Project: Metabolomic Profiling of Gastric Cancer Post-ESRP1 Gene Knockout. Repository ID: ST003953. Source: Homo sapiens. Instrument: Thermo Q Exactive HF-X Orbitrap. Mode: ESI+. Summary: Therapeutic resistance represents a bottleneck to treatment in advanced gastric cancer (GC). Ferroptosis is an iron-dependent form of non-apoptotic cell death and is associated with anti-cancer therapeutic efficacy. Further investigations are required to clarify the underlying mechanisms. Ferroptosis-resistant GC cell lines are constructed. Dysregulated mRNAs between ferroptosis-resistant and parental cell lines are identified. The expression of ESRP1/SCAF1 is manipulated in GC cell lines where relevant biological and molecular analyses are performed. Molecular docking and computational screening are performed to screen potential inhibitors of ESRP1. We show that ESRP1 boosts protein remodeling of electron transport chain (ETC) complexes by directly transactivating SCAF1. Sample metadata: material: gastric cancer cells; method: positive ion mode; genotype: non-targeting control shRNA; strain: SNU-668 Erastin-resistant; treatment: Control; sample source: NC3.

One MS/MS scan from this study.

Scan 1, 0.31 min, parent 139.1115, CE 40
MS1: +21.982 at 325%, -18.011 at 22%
m/z: 69.0339 | I: 999 <C4H5O+>
m/z: 83.0492 | I: 367 <C5H7O+>
m/z: 97.0646 | I: 390 <C6H9O+>
m/z: 111.9684 | I: 459
m/z: 116.9717 | I: 394
m/z: 117.0399 | I: 417
m/z: 121.0286 | I: 303
m/z: 139.1116 | I: 894 <C9H15O+ precursor>
Annotation?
Composition C9H15O+; not identified further.
Candidates for C9H14O [M+H]+, with the chance of each: 2-pentylfuran, CCCCCc1ccco1: 0.40 | Isophorone, CC1=CC(=O)CC(C)(C)C1: 0.10 | something else: 0.50
